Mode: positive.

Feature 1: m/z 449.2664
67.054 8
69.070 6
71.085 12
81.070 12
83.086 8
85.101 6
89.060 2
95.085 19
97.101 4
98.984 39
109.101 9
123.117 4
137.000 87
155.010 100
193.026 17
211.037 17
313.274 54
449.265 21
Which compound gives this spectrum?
Composition C22H42O7P+; not identified further. This ion alone may not settle the call. Eluted at 9.9 min.
Annotated peaks: 67.054 C5H7+; 69.070 C5H9+; 71.085 C5H11+; 81.070 C6H9+; 83.086 C6H11+; 85.101 C6H13+; 95.085 C7H11+; 97.101 C7H13+; 98.984 H4O4P+; 109.101 C8H13+; 123.117 C9H15+; 137.000 C3H6O4P+; 155.010 C3H8O5P+; 193.026 C6H10O5P+; 211.037 C6H12O6P+; 313.274 C19H37O3+; 449.265 precursor

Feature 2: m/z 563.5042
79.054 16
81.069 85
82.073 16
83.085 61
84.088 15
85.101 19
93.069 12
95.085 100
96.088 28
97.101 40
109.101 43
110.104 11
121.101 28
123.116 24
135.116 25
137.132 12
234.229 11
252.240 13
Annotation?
Ion C36H67O4+, likely [M+H-H2O]+ of C36H68O5; structure open. Eluted at 10.0 min.
Annotated peaks: 79.054 C6H7+; 81.069 C6H9+; 83.085 C6H11+; 85.101 C6H13+; 93.069 C7H9+; 95.085 C7H11+; 97.101 C7H13+; 109.101 C8H13+; 121.101 C9H13+; 123.116 C9H15+; 135.116 C10H15+; 137.132 C10H17+

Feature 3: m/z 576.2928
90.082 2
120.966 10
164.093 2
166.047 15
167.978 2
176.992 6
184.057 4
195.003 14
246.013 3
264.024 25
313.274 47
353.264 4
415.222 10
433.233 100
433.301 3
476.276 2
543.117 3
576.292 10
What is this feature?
No confident match or formula. Eluted at 9.9 min.

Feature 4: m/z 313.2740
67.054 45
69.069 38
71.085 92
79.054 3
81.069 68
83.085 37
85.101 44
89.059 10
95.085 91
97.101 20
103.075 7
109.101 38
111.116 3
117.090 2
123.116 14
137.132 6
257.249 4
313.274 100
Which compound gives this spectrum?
Composition C19H37O3+; not identified further. Class: Glycerolipids. Eluted at 9.9 min.
Annotated peaks: 67.054 C5H7+; 69.069 C5H9+; 71.085 C5H11+; 81.069 C6H9+; 83.085 C6H11+; 85.101 C6H13+; 95.085 C7H11+; 97.101 C7H13+; 103.075 C5H11O2+; 109.101 C8H13+; 123.116 C9H15+; 137.132 C10H17+; 313.274 precursor

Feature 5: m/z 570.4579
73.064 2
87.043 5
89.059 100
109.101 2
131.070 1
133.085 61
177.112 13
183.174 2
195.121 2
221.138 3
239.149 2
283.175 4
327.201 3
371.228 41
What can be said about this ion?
Ion C29H64NO9+, likely [M+NH4]+ of C29H60O9; structure open. Eluted at 9.9 min.
Possible structures for C29H60O9 [M+NH4]+ (probability): 0.26 CCCCCCCCCCCC(C)OCCOCCOCCOCCOCCOCCOCCOCCO; 0.14 CCCCCCCCCCCCCOCCOCCOCCOCCOCCOCCOCCOCCO; 0.04 CCCCCCCCCCC(CC)OCCOCCOCCOCCOCCOCCOCCOCCO (in silico); 0.03 CCCCCCC(CCCCCC)OCCOCCOCCOCCOCCOCCOCCOCCO (in silico); 0.53 not listed
Annotated peaks: 87.043 C4H7O2+; 89.059 C4H9O2+; 177.112 C8H17O4+; 283.175 C12H27O7+; 371.228 C16H35O9+

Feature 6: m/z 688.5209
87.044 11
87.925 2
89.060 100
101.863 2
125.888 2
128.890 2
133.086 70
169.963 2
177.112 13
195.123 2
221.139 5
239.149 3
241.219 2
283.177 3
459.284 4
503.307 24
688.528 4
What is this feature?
Ion C34H74NO12+, likely [M+NH4]+ of C34H70O12; structure open. Eluted at 9.9 min.
Possible structures for C34H70O12 [M+NH4]+ (probability): 0.36 CCCCCCCCCCCCOCCOCCOCCOCCOCCOCCOCCOCCOCCOCCOCCO; 0.04 CCCCCCCCCCC(C)OCCOCCOCCOCCOCCOCCOCCOCCOCCOCCOCCO (in silico); 0.60 not listed
Annotated peaks: 87.044 C4H7O2+; 89.060 C4H9O2+; 177.112 C8H17O4+; 503.307 C22H47O12+; 688.528 precursor

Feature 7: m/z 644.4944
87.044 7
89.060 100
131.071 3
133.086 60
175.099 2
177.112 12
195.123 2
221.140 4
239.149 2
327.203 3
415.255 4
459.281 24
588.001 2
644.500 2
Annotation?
Ion C32H70NO11+, likely [M+NH4]+ of C32H66O11; structure open. Class: Organooxygen compounds. Eluted at 9.9 min.
Possible structures for C32H66O11 [M+NH4]+ (probability): 0.37 CCCCCCCCCCCCOCCOCCOCCOCCOCCOCCOCCOCCOCCOCCO; 0.06 CC(C)CC(C)CC(CC(C)C)OCCOCCOCCOCCOCCOCCOCCOCCOCCOCCO; 0.04 CCCCCCCCCCC(C)OCCOCCOCCOCCOCCOCCOCCOCCOCCOCCO (in silico); 0.53 not listed
Annotated peaks: 87.044 C4H7O2+; 89.060 C4H9O2+; 177.112 C8H17O4+; 459.281 C20H43O11+; 644.500 precursor

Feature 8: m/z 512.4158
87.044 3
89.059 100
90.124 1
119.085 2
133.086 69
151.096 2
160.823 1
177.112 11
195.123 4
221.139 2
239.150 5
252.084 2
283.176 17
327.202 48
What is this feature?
Ion C26H58NO8+, likely [M+NH4]+ of C26H54O8; structure open. Eluted at 9.9 min.
Possible structures for C26H54O8 [M+NH4]+ (probability): 0.30 Dodecylheptaglycol, CCCCCCCCCCCCOCCOCCOCCOCCOCCOCCOCCO; 0.05 CCCCCCCCCCC(C)OCCOCCOCCOCCOCCOCCOCCO (in silico); 0.65 not listed
Annotated peaks: 89.059 C4H9O2+; 177.112 C8H17O4+; 195.123 C8H19O5+; 239.150 C10H23O6+; 283.176 C12H27O7+; 327.202 C14H31O8+

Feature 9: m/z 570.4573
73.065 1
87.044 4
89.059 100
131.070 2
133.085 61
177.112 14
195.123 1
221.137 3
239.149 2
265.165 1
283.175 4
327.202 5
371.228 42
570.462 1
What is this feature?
Ion C29H64NO9+, likely [M+NH4]+ of C29H60O9; structure open. Eluted at 10.0 min.
Possible structures for C29H60O9 [M+NH4]+ (probability): 0.26 CCCCCCCCCCCC(C)OCCOCCOCCOCCOCCOCCOCCOCCO; 0.14 CCCCCCCCCCCCCOCCOCCOCCOCCOCCOCCOCCOCCO; 0.04 CCCCCCCCCCC(CC)OCCOCCOCCOCCOCCOCCOCCOCCO (in silico); 0.03 CCCCCCC(CCCCCC)OCCOCCOCCOCCOCCOCCOCCOCCO (in silico); 0.53 not listed
Annotated peaks: 87.044 C4H7O2+; 89.059 C4H9O2+; 177.112 C8H17O4+; 283.175 C12H27O7+; 327.202 C14H31O8+; 371.228 C16H35O9+; 570.462 precursor

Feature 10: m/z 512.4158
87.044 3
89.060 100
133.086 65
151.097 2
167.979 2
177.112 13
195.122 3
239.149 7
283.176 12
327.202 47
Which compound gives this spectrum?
Ion C26H58NO8+, likely [M+NH4]+ of C26H54O8; structure open. Eluted at 9.9 min.
Possible structures for C26H54O8 [M+NH4]+ (probability): 0.30 Dodecylheptaglycol, CCCCCCCCCCCCOCCOCCOCCOCCOCCOCCOCCO; 0.05 CCCCCCCCCCC(C)OCCOCCOCCOCCOCCOCCOCCO (in silico); 0.65 not listed
Annotated peaks: 89.060 C4H9O2+; 177.112 C8H17O4+; 239.149 C10H23O6+; 327.202 C14H31O8+

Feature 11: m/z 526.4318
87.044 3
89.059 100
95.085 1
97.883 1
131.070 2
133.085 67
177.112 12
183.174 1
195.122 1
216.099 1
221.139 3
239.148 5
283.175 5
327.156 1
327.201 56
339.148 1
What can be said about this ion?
Ion C27H60NO8+, likely [M+NH4]+ of C27H56O8; structure open. Eluted at 9.8 min.
Possible structures for C27H56O8 [M+NH4]+ (probability): 0.19 CCCCCCCCCCCCCOCCOCCOCCOCCOCCOCCOCCO; 0.10 CCCCCCCCCCCC(C)OCCOCCOCCOCCOCCOCCOCCO (in silico); 0.71 not listed
Annotated peaks: 239.148 C10H23O6+; 283.175 C12H27O7+; 327.201 C14H31O8+

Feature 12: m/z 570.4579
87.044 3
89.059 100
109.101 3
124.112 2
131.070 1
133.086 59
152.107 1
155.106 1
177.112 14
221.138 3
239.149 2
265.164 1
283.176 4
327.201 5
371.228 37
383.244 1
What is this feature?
Ion C29H64NO9+, likely [M+NH4]+ of C29H60O9; structure open. Eluted at 10.0 min.
Possible structures for C29H60O9 [M+NH4]+ (probability): 0.26 CCCCCCCCCCCC(C)OCCOCCOCCOCCOCCOCCOCCOCCO; 0.14 CCCCCCCCCCCCCOCCOCCOCCOCCOCCOCCOCCOCCO; 0.04 CCCCCCCCCCC(CC)OCCOCCOCCOCCOCCOCCOCCOCCO (in silico); 0.03 CCCCCCC(CCCCCC)OCCOCCOCCOCCOCCOCCOCCOCCO (in silico); 0.53 not listed
Annotated peaks: 89.059 C4H9O2+; 177.112 C8H17O4+; 283.176 C12H27O7+; 327.201 C14H31O8+; 371.228 C16H35O9+

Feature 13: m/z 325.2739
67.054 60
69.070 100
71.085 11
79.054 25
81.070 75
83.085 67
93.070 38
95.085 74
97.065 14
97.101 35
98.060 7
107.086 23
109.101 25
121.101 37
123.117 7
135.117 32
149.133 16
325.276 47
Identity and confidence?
Composition C20H37O3+; not identified further. Class: Glycerolipids. Eluted at 10.0 min.
Annotated peaks: 67.054 C5H7+; 69.070 C5H9+; 71.085 C5H11+; 79.054 C6H7+; 81.070 C6H9+; 83.085 C6H11+; 93.070 C7H9+; 95.085 C7H11+; 97.065 C6H9O+; 97.101 C7H13+; 107.086 C8H11+; 109.101 C8H13+; 121.101 C9H13+; 123.117 C9H15+; 135.117 C10H15+; 149.133 C11H17+; 325.276 precursor

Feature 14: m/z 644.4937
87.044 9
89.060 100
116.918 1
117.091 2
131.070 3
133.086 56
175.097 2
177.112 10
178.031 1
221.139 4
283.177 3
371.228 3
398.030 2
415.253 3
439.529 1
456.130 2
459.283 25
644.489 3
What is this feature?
Ion C32H70NO11+, likely [M+NH4]+ of C32H66O11; structure open. Class: Organooxygen compounds. Eluted at 10.0 min.
Possible structures for C32H66O11 [M+NH4]+ (probability): 0.37 CCCCCCCCCCCCOCCOCCOCCOCCOCCOCCOCCOCCOCCOCCO; 0.06 CC(C)CC(C)CC(CC(C)C)OCCOCCOCCOCCOCCOCCOCCOCCOCCOCCO; 0.04 CCCCCCCCCCC(C)OCCOCCOCCOCCOCCOCCOCCOCCOCCOCCO (in silico); 0.53 not listed
Annotated peaks: 87.044 C4H7O2+; 89.060 C4H9O2+; 177.112 C8H17O4+; 644.489 precursor

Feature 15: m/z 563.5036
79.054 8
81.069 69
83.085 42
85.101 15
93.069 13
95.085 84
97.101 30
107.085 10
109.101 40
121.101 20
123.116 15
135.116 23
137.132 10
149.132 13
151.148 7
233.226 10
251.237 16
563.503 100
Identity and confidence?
Composition C36H67O4+; not identified further. Class: Glycerolipids. Eluted at 9.9 min.
Annotated peaks: 79.054 C6H7+; 81.069 C6H9+; 83.085 C6H11+; 85.101 C6H13+; 93.069 C7H9+; 95.085 C7H11+; 97.101 C7H13+; 107.085 C8H11+; 109.101 C8H13+; 121.101 C9H13+; 123.116 C9H15+; 135.116 C10H15+; 137.132 C10H17+; 149.132 C11H17+; 151.148 C11H19+; 233.226 C17H29+; 251.237 C17H31O+; 563.503 precursor

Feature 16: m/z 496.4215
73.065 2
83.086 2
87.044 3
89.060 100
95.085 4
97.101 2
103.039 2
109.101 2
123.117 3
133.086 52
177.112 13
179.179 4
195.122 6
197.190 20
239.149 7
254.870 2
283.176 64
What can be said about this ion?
Ion C26H58NO7+, likely [M+NH4]+ of C26H54O7; structure open. Class: Organooxygen compounds. Eluted at 10.0 min.
Possible structures for C26H54O7 [M+NH4]+ (probability): 0.30 3,6,9,12,15,18-Hexaoxadotriacontan-1-ol, CCCCCCCCCCCCCCOCCOCCOCCOCCOCCOCCO; 0.07 CCCCCCCCCCCCC(C)OCCOCCOCCOCCOCCOCCO (in silico); 0.63 not listed
Annotated peaks: 95.085 C7H11+; 179.179 C13H23+; 195.122 C8H19O5+; 197.190 C13H25O+; 239.149 C10H23O6+; 283.176 C12H27O7+

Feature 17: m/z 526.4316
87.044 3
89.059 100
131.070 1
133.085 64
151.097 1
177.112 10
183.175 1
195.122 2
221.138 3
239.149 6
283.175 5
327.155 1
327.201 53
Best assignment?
Ion C27H60NO8+, likely [M+NH4]+ of C27H56O8; structure open. Class: Organooxygen compounds. Eluted at 10.0 min.
Possible structures for C27H56O8 [M+NH4]+ (probability): 0.19 CCCCCCCCCCCCCOCCOCCOCCOCCOCCOCCOCCO; 0.10 CCCCCCCCCCCC(C)OCCOCCOCCOCCOCCOCCOCCO (in silico); 0.71 not listed
Annotated peaks: 239.149 C10H23O6+; 283.175 C12H27O7+; 327.201 C14H31O8+

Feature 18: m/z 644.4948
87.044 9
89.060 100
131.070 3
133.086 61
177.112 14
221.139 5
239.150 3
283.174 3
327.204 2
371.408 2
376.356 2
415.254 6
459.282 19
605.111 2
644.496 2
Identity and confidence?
Ion C32H70NO11+, likely [M+NH4]+ of C32H66O11; structure open. Eluted at 9.8 min.
Possible structures for C32H66O11 [M+NH4]+ (probability): 0.37 CCCCCCCCCCCCOCCOCCOCCOCCOCCOCCOCCOCCOCCOCCO; 0.06 CC(C)CC(C)CC(CC(C)C)OCCOCCOCCOCCOCCOCCOCCOCCOCCOCCO; 0.04 CCCCCCCCCCC(C)OCCOCCOCCOCCOCCOCCOCCOCCOCCOCCO (in silico); 0.53 not listed
Annotated peaks: 87.044 C4H7O2+; 89.060 C4H9O2+; 177.112 C8H17O4+; 221.139 C10H21O5+; 415.254 C18H39O10+; 459.282 C20H43O11+; 644.496 precursor

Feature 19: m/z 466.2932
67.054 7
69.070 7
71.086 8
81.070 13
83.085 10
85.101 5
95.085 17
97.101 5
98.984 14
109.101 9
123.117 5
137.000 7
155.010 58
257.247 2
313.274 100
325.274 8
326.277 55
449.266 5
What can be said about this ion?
Composition C22H45NO7P+; not identified further. Eluted at 10.0 min.
Annotated peaks: 67.054 C5H7+; 69.070 C5H9+; 71.086 C5H11+; 81.070 C6H9+; 83.085 C6H11+; 85.101 C6H13+; 95.085 C7H11+; 97.101 C7H13+; 98.984 H4O4P+; 109.101 C8H13+; 123.117 C9H15+; 137.000 C3H6O4P+; 155.010 C3H8O5P+; 313.274 C19H37O3+; 325.274 C20H37O3+; 449.266 C22H42O7P+ (loss of NH3)

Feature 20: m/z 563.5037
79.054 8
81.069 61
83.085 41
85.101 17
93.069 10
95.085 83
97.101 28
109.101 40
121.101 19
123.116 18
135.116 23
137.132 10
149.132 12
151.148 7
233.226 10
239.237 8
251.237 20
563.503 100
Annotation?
Composition C36H67O4+; not identified further. Eluted at 9.8 min.
Annotated peaks: 79.054 C6H7+; 81.069 C6H9+; 83.085 C6H11+; 85.101 C6H13+; 93.069 C7H9+; 95.085 C7H11+; 97.101 C7H13+; 109.101 C8H13+; 121.101 C9H13+; 123.116 C9H15+; 135.116 C10H15+; 137.132 C10H17+; 149.132 C11H17+; 151.148 C11H19+; 233.226 C17H29+; 239.237 C16H31O+; 251.237 C17H31O+; 563.503 precursor

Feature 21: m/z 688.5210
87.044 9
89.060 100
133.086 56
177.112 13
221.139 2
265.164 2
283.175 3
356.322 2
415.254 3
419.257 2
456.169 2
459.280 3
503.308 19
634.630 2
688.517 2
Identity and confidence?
Ion C34H74NO12+, likely [M+NH4]+ of C34H70O12; structure open. Eluted at 9.9 min.
Possible structures for C34H70O12 [M+NH4]+ (probability): 0.36 CCCCCCCCCCCCOCCOCCOCCOCCOCCOCCOCCOCCOCCOCCOCCO; 0.04 CCCCCCCCCCC(C)OCCOCCOCCOCCOCCOCCOCCOCCOCCOCCOCCO (in silico); 0.60 not listed
Annotated peaks: 87.044 C4H7O2+; 89.060 C4H9O2+; 177.112 C8H17O4+; 503.308 C22H47O12+; 688.517 precursor

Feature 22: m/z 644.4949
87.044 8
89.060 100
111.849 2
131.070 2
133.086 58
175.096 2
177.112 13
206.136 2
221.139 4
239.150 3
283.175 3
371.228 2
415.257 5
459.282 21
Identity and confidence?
Ion C32H70NO11+, likely [M+NH4]+ of C32H66O11; structure open. Eluted at 9.8 min.
Possible structures for C32H66O11 [M+NH4]+ (probability): 0.37 CCCCCCCCCCCCOCCOCCOCCOCCOCCOCCOCCOCCOCCOCCO; 0.06 CC(C)CC(C)CC(CC(C)C)OCCOCCOCCOCCOCCOCCOCCOCCOCCOCCO; 0.04 CCCCCCCCCCC(C)OCCOCCOCCOCCOCCOCCOCCOCCOCCOCCO (in silico); 0.53 not listed
Annotated peaks: 87.044 C4H7O2+; 89.060 C4H9O2+; 177.112 C8H17O4+

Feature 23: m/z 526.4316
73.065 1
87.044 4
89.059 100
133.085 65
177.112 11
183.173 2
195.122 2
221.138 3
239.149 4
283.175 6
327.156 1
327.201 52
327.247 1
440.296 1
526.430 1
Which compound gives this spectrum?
Ion C27H60NO8+, likely [M+NH4]+ of C27H56O8; structure open. Eluted at 9.8 min.
Possible structures for C27H56O8 [M+NH4]+ (probability): 0.19 CCCCCCCCCCCCCOCCOCCOCCOCCOCCOCCOCCO; 0.10 CCCCCCCCCCCC(C)OCCOCCOCCOCCOCCOCCOCCO (in silico); 0.71 not listed
Annotated peaks: 239.149 C10H23O6+; 283.175 C12H27O7+; 327.201 C14H31O8+; 526.430 precursor

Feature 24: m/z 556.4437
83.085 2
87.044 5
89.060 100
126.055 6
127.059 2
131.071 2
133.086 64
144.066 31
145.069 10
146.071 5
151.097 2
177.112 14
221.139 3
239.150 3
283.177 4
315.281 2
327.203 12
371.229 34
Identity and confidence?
Composition C28H62NO9+; not identified further. Eluted at 9.9 min.
Annotated peaks: 87.044 C4H7O2+; 89.060 C4H9O2+; 177.112 C8H17O4+

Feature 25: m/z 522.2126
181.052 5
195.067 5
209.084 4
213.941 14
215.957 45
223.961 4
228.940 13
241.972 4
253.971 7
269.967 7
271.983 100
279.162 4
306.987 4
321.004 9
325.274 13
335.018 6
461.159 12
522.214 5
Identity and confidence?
No annotation. Eluted at 10.0 min.

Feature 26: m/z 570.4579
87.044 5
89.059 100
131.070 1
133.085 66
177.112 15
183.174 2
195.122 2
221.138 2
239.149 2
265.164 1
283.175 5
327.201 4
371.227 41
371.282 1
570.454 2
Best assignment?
Ion C29H64NO9+, likely [M+NH4]+ of C29H60O9; structure open. Eluted at 9.8 min.
Possible structures for C29H60O9 [M+NH4]+ (probability): 0.26 CCCCCCCCCCCC(C)OCCOCCOCCOCCOCCOCCOCCOCCO; 0.14 CCCCCCCCCCCCCOCCOCCOCCOCCOCCOCCOCCOCCO; 0.04 CCCCCCCCCCC(CC)OCCOCCOCCOCCOCCOCCOCCOCCO (in silico); 0.03 CCCCCCC(CCCCCC)OCCOCCOCCOCCOCCOCCOCCOCCO (in silico); 0.53 not listed
Annotated peaks: 87.044 C4H7O2+; 89.059 C4H9O2+; 177.112 C8H17O4+; 283.175 C12H27O7+; 371.227 C16H35O9+; 570.454 precursor

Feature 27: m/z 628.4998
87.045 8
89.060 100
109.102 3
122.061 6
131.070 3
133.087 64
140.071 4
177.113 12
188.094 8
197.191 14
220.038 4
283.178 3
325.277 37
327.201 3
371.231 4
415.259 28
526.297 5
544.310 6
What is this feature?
Composition C32H70NO10+; not identified further. Eluted at 10.0 min.
Annotated peaks: 87.045 C4H7O2+; 89.060 C4H9O2+; 325.277 C23H35N+•

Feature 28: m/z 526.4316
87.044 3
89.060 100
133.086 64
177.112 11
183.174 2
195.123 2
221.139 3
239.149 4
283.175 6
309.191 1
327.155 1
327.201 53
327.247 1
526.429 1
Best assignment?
Ion C27H60NO8+, likely [M+NH4]+ of C27H56O8; structure open. Eluted at 9.9 min.
Possible structures for C27H56O8 [M+NH4]+ (probability): 0.19 CCCCCCCCCCCCCOCCOCCOCCOCCOCCOCCOCCO; 0.10 CCCCCCCCCCCC(C)OCCOCCOCCOCCOCCOCCOCCO (in silico); 0.71 not listed
Annotated peaks: 283.175 C12H27O7+; 327.201 C14H31O8+; 526.429 precursor

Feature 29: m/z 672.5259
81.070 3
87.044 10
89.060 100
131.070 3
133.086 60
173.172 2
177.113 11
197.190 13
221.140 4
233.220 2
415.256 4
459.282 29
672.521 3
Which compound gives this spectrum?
Ion C34H74NO11+, likely [M+NH4]+ of C34H70O11; structure open. Eluted at 9.9 min.
Possible structures for C34H70O11 [M+NH4]+ (probability): 0.28 CCCCCCCCCCCCCCOCCOCCOCCOCCOCCOCCOCCOCCOCCOCCO; 0.05 CCCCCCCCCCCCC(C)OCCOCCOCCOCCOCCOCCOCCOCCOCCOCCO (in silico); 0.67 not listed
Annotated peaks: 87.044 C4H7O2+; 89.060 C4H9O2+; 177.113 C8H17O4+; 197.190 C13H25O+; 672.521 precursor

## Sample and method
Sample origin: Burkholderia
Mass spectrometer: Orbitrap ID-X
Extract: methanol pellet extraction
Method: Orbitrap ID-X LC-MS/MS
Project: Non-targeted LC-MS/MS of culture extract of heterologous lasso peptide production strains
